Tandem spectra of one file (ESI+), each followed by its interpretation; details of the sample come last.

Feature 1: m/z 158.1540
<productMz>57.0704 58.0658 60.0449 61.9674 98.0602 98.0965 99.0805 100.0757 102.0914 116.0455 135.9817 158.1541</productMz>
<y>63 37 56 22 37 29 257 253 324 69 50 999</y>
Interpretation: C9H20NO+; most likely C9H19NO as [M+H]+. No structure assigned. Confidence 0.92. It comes off at 6.2 min.
Possible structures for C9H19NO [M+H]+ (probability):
  8% N,N-dibutylformamide, CCCCN(C=O)CCCC
  5% N-heptylacetamide, CCCCCCCNC(C)=O
  5% 3-methyl-N-propylpentanamide, CCCNC(=O)CC(C)CC
  82% none of these
Fragment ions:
  57.0704 C4H9+ (C5H11NO lost)
  58.0658 C3H8N+ (C6H12O lost)
  60.0449 C2H6NO+ (C7H14 lost)
  98.0965 C6H12N+ (C3H8O lost)
  99.0805 C6H11O+ (C3H9N lost)
  100.0757 C5H10NO+ (C4H10 lost)
  102.0914 C5H12NO+ (C4H8 lost)
  158.1541 precursor

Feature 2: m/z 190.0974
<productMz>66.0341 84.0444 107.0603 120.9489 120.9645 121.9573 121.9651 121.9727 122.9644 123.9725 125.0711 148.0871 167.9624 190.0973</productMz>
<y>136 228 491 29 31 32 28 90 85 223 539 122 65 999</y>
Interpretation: C10H12N3O+; most likely C10H11N3O as [M+H]+. No structure assigned. Confidence 0.92. It comes off at 6.5 min.
Possible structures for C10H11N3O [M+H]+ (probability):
  20% Cc1cc(C)n2c(=O)cc(C)nc2n1 (in silico)
  80% none of these
Fragment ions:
  66.0341 C4H4N+ (C6H8N2O lost)
  84.0444 C4H6NO+ (C6H6N2 lost)
  107.0603 C6H7N2+ (C4H5NO lost)
  125.0711 C6H9N2O+ (C4H3N lost)
  148.0871 C8H10N3+ (C2H2O lost)
  190.0973 precursor

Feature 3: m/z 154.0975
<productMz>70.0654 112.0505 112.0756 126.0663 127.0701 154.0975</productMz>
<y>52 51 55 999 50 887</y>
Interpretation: The ion is C7H12N3O+. Confidence 1.00. It comes off at 6.2 min.
Fragment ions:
  70.0654 C4H8N+ (C3H4N2O lost)
  112.0505 C4H6N3O+ (C3H6 lost)
  112.0756 C6H10NO+ (CH2N2 lost)
  126.0663 C5H8N3O+ (C2H4 lost)
  154.0975 precursor

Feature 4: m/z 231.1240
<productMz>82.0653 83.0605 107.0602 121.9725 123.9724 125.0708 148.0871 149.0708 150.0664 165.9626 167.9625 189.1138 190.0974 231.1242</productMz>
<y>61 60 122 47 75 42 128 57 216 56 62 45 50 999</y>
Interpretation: C12H15N4O+; most likely C12H14N4O as [M+H]+. No structure assigned. Confidence 0.95. It comes off at 6.4 min.
Possible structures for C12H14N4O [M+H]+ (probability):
  6% Cc1cc(-n2c(C)nc(C)cc2=O)nc(C)n1 (in silico)
  4% Cc1cc(N2N=C(C3CC3)CC2=O)nc(C)n1
  90% none of these
Fragment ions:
  82.0653 C5H8N+ (C7H7N3O lost)
  83.0605 C4H7N2+ (C8H8N2O lost)
  107.0602 C6H7N2+ (C6H8N2O lost)
  125.0708 C6H9N2O+ (C6H6N2 lost)
  148.0871 C8H10N3+ (C4H5NO lost)
  149.0708 C8H9N2O+ (C4H6N2 lost)
  150.0664 C7H8N3O+ (C5H7N lost)
  189.1138 C10H13N4+ (C2H2O lost)
  190.0974 C10H12N3O+ (C2H3N lost)
  231.1242 precursor

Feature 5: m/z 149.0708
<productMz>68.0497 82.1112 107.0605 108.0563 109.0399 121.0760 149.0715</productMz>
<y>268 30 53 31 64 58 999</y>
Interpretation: The ion is C8H9N2O+. Confidence 1.00. It comes off at 6.5 min.
Fragment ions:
  68.0497 C4H6N+ (C4H3NO lost)
  107.0605 C6H7N2+ (C2H2O lost)
  108.0563 C7H8O+•
  109.0399 C5H5N2O+ (C3H4 lost)
  121.0760 C7H9N2+ (CO lost)
  149.0715 precursor

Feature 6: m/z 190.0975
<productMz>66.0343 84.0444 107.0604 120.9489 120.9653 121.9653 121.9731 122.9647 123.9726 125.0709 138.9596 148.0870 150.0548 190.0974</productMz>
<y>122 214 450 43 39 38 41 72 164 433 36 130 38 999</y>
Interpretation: C10H12N3O+; most likely C10H11N3O as [M+H]+. No structure assigned. Confidence 0.92. It comes off at 6.3 min.
Possible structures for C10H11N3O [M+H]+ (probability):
  20% Cc1cc(C)n2c(=O)cc(C)nc2n1 (in silico)
  80% none of these
Fragment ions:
  66.0343 C4H4N+ (C6H8N2O lost)
  84.0444 C4H6NO+ (C6H6N2 lost)
  107.0604 C6H7N2+ (C4H5NO lost)
  125.0709 C6H9N2O+ (C4H3N lost)
  148.0870 C8H10N3+ (C2H2O lost)
  190.0974 precursor

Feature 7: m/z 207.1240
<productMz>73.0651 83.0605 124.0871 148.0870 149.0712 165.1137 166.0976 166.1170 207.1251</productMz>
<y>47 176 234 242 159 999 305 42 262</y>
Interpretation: The ion is C10H15N4O+. Confidence 1.00. It comes off at 6.1 min.
Fragment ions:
  73.0651 C4H9O+ (C6H6N4 lost)
  83.0605 C4H7N2+ (C6H8N2O lost)
  124.0871 C6H10N3+ (C4H5NO lost)
  148.0870 C8H10N3+ (C2H5NO lost)
  149.0712 C8H9N2O+ (C2H6N2 lost)
  165.1137 C8H13N4+ (C2H2O lost)
  166.0976 C8H12N3O+ (C2H3N lost)
  207.1251 precursor

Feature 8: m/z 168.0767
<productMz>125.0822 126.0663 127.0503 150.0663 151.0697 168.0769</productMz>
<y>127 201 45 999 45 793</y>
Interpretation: C7H10N3O2+; most likely C7H9N3O2 as [M+H]+. No structure assigned. Confidence 0.96. It comes off at 6.2 min.
Possible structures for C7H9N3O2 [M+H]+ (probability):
  6% N-(6-methoxypyrimidin-4-yl)acetamide, COc1cc(NC(C)=O)ncn1
  4% CC(=O)c1c(N)nc(C)[nH]c1=O (in silico)
  3% N-(2-methyl-6-oxo-1H-pyrimidin-4-yl)acetamide, CC(=O)Nc1cc(=O)[nH]c(C)n1 (in silico)
  87% none of these
Fragment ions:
  126.0663 C5H8N3O+ (C2H2O lost)
  127.0503 C5H7N2O2+ (C2H3N lost)
  150.0663 C7H8N3O+ (H2O lost)
  168.0769 precursor

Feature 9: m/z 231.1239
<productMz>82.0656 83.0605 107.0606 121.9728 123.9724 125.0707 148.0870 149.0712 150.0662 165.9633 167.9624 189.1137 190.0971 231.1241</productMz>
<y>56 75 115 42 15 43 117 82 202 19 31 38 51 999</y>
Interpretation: C12H15N4O+; most likely C12H14N4O as [M+H]+. No structure assigned. Confidence 0.95. It comes off at 6.6 min.
Possible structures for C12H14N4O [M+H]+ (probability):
  6% Cc1cc(-n2c(C)nc(C)cc2=O)nc(C)n1 (in silico)
  4% Cc1cc(N2N=C(C3CC3)CC2=O)nc(C)n1
  90% none of these
Fragment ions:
  82.0656 C5H8N+ (C7H7N3O lost)
  83.0605 C4H7N2+ (C8H8N2O lost)
  107.0606 C6H7N2+ (C6H8N2O lost)
  125.0707 C6H9N2O+ (C6H6N2 lost)
  148.0870 C8H10N3+ (C4H5NO lost)
  149.0712 C8H9N2O+ (C4H6N2 lost)
  150.0662 C7H8N3O+ (C5H7N lost)
  189.1137 C10H13N4+ (C2H2O lost)
  190.0971 C10H12N3O+ (C2H3N lost)
  231.1241 precursor

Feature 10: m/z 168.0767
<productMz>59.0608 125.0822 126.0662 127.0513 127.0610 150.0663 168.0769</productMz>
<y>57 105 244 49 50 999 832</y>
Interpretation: C7H10N3O2+; most likely C7H9N3O2 as [M+H]+. No structure assigned. Confidence 0.97. It comes off at 6.6 min.
Possible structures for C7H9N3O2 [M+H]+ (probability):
  6% N-(6-methoxypyrimidin-4-yl)acetamide, COc1cc(NC(C)=O)ncn1
  4% CC(=O)c1c(N)nc(C)[nH]c1=O (in silico)
  3% N-(2-methyl-6-oxo-1H-pyrimidin-4-yl)acetamide, CC(=O)Nc1cc(=O)[nH]c(C)n1 (in silico)
  87% none of these
Fragment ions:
  59.0608 C2H7N2+ (C5H3NO2 lost)
  126.0662 C5H8N3O+ (C2H2O lost)
  127.0513 C5H7N2O2+ (C2H3N lost)
  150.0663 C7H8N3O+ (H2O lost)
  168.0769 precursor

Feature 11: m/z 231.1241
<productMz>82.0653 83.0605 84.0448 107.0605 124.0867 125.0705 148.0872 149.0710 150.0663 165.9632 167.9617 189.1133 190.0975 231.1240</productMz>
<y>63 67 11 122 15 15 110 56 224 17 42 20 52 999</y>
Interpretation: C12H15N4O+; most likely C12H14N4O as [M+H]+. No structure assigned. Confidence 0.94. It comes off at 6.3 min.
Possible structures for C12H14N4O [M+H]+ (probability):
  6% Cc1cc(-n2c(C)nc(C)cc2=O)nc(C)n1 (in silico)
  4% Cc1cc(N2N=C(C3CC3)CC2=O)nc(C)n1
  90% none of these
Fragment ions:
  82.0653 C5H8N+ (C7H7N3O lost)
  83.0605 C4H7N2+ (C8H8N2O lost)
  84.0448 C4H6NO+ (C8H9N3 lost)
  107.0605 C6H7N2+ (C6H8N2O lost)
  124.0867 C6H10N3+ (C6H5NO lost)
  125.0705 C6H9N2O+ (C6H6N2 lost)
  148.0872 C8H10N3+ (C4H5NO lost)
  149.0710 C8H9N2O+ (C4H6N2 lost)
  150.0663 C7H8N3O+ (C5H7N lost)
  189.1133 C10H13N4+ (C2H2O lost)
  190.0975 C10H12N3O+ (C2H3N lost)
  231.1240 precursor

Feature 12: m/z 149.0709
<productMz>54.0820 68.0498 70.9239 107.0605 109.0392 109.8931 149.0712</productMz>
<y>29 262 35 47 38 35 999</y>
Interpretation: The ion is C8H9N2O+. Confidence 1.00. It comes off at 6.3 min.
Fragment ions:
  68.0498 C4H6N+ (C4H3NO lost)
  107.0605 C6H7N2+ (C2H2O lost)
  109.0392 C5H5N2O+ (C3H4 lost)
  149.0712 precursor

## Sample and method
Source given for the study: environmental samples
Instrument: Q Exactive
Preparation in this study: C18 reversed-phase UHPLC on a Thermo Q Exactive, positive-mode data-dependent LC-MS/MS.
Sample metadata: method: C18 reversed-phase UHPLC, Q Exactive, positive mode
Dataset: EMP 500 Metabolomics
